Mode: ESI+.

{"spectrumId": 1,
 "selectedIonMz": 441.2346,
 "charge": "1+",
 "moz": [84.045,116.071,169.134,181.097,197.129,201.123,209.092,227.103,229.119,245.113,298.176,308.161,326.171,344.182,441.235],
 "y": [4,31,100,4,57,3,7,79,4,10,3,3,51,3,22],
 "ann": ["","C5H10NO2+","C9H17N2O+","C9H13N2O2+","C10H17N2O2+","","C10H13N2O3+","C10H15N2O4+","C10H17N2O4+","C10H17N2O5+","","","C15H24N3O5+","","C20H33N4O7+ (precursor)"]}
-> Ion C20H33N4O7+, likely [M+H]+ of C20H32N4O7; structure open. Class: Polypeptides. RT 1.3 min.
Structure candidates for C20H32N4O7 [M+H]+, most likely first: CC(C)C(NC(=O)C1CCCN1)C(=O)NC(CCC(=O)O)C(=O)N1CCCC1C(=O)O (in silico) (0.22) | something else (0.78)

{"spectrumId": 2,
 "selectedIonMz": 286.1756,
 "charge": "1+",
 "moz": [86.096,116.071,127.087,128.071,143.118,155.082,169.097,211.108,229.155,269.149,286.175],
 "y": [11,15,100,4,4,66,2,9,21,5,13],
 "ann": ["C5H12N+","C5H10NO2+","C6H11N2O+","C6H10NO2+","C7H15N2O+","C7H11N2O2+","","C10H15N2O3+ (C3H9NO lost)","C11H21N2O3+ (C2H3NO lost)","C13H21N2O4+ (NH3 lost)","C13H24N3O4+ (precursor)"]}
-> Ion C13H24N3O4+, likely [M+H]+ of C13H23N3O4; structure open. Class: Polypeptides. RT 1.3 min.
Structure candidates for C13H23N3O4 [M+H]+, most likely first: Gly-Pro-Ile, CCC(C)C(NC(=O)C1CCCN1C(=O)CN)C(=O)O (0.20) | Gly-Pro-Leu, CC(C)CC(NC(=O)C1CCCN1C(=O)CN)C(=O)O (0.17) | something else (0.63)

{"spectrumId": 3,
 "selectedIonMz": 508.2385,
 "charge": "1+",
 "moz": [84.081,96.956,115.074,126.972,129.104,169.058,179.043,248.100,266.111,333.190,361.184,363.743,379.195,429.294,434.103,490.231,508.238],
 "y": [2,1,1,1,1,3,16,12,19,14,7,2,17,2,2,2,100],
 "ann": ["C5H10N+","","","","","C5H10N2NaO3+","C6H8N2NaO3+","C10H15N3NaO3+","C10H17N3NaO4+","","","","C16H28N4NaO5+","","","","C21H35N5NaO8+ (precursor)"]}
-> Ion C21H35N5NaO8+, likely [M+Na]+ of C21H35N5O8; structure open. Class: Polypeptides. RT 1.3 min.
Structure candidates for C21H35N5O8 [M+Na]+, most likely first: CCC(C)C(NC(=O)C(CCC(N)=O)NC(=O)C1CCCN1)C(=O)NC(CCC(=O)O)C(=O)O (in silico) (0.12) | CC(C)CC(NC(=O)C(CCC(N)=O)NC(=O)C1CCCN1)C(=O)NC(CCC(=O)O)C(=O)O (in silico) (0.04) | something else (0.84)

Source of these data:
Organisms in the study include: Pseudomonas, Bacillus
Instrument: Q Exactive
Preparation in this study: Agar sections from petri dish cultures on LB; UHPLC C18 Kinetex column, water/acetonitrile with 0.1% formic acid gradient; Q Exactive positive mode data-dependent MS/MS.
Time: 96 h
Medium: LB agar
Study: Pseud Bac timecourse 2
